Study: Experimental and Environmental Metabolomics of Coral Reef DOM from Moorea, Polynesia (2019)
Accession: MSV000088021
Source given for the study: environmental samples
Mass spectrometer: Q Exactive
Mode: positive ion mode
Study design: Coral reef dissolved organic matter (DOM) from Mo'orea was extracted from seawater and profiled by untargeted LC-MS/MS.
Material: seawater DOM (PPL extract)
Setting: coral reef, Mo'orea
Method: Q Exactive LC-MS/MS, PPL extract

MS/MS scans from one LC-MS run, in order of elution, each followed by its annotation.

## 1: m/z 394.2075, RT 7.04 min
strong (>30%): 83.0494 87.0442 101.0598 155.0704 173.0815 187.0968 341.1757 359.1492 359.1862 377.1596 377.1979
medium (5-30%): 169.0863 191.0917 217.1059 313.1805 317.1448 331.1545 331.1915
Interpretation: Likely formula C17H28O9 ([M+NH4]+, ion C17H32NO9+). Estimated probability 0.99.
Assigned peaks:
  83.0494 = C5H7O+
  87.0442 = C4H7O2+
  101.0598 = C5H9O2+
  155.0704 = C8H11O3+
  169.0863 = C9H13O3+
  173.0815 = C8H13O4+
  187.0968 = C9H15O4+
  191.0917 = C8H15O5+

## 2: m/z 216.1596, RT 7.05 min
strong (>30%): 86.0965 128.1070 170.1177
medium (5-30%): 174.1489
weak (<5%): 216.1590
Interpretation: Ethyl 3-(N-butylacetamido)propionate, CCCCN(CCC(=O)OCC)C(C)=O; C11H21NO3, [M+H]+. No standard was run. Estimated probability 0.96.
Possible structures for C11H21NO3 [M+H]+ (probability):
  0.96 Ethyl 3-(N-butylacetamido)propionate, CCCCN(CCC(=O)OCC)C(C)=O
  0.04 other
Assigned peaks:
  86.0965 = C5H12N+
  128.1070 = C7H14NO+
  170.1177 = C9H16NO2+
  174.1489 = C9H20NO2+
  216.1590 = C11H22NO3+ precursor

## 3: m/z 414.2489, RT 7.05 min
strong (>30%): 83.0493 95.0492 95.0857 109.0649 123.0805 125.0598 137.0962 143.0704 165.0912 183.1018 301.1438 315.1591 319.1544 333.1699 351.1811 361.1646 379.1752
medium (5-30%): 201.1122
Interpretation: The ion is C21H36NO7+. Estimated probability 0.95.
Assigned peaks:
  83.0493 = C5H7O+
  95.0492 = C6H7O+
  95.0857 = C7H11+
  109.0649 = C7H9O+
  123.0805 = C8H11O+
  125.0598 = C7H9O2+
  137.0962 = C9H13O+
  143.0704 = C7H11O3+
  165.0912 = C10H13O2+
  183.1018 = C10H15O3+
  201.1122 = C10H17O4+
  301.1438 = C18H21O4+
  315.1591 = C19H23O4+
  319.1544 = C18H23O5+
  333.1699 = C19H25O5+
  351.1811 = C19H27O6+

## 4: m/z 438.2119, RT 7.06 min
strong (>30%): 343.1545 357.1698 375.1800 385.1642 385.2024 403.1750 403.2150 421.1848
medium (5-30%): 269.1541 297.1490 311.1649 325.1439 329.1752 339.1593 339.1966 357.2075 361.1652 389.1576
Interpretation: Likely formula C22H28O8 ([M+NH4]+, ion C22H32NO8+). Estimated probability 0.96.
Assigned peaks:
  269.1541 = C18H21O2+
  297.1490 = C19H21O3+
  311.1649 = C20H23O3+
  325.1439 = C20H21O4+
  329.1752 = C20H25O4+
  339.1593 = C21H23O4+
  343.1545 = C20H23O5+
  357.1698 = C21H25O5+
  361.1652 = C20H25O6+
  375.1800 = C21H27O6+
  385.1642 = C22H25O6+
  403.1750 = C22H27O7+

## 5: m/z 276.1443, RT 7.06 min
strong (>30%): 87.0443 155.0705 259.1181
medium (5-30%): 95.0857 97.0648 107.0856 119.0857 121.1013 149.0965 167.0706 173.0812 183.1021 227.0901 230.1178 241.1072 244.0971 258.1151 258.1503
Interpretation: The ion is C12H22NO6+. Estimated probability 1.00.
Assigned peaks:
  87.0443 = C4H7O2+
  95.0857 = C7H11+
  97.0648 = C6H9O+
  107.0856 = C8H11+
  119.0857 = C9H11+
  121.1013 = C9H13+
  149.0965 = C10H13O+
  155.0705 = C8H11O3+
  167.0706 = C9H11O3+
  173.0812 = C8H13O4+
  183.1021 = C10H15O3+
  241.1072 = C12H17O5+
  259.1181 = C12H19O6+
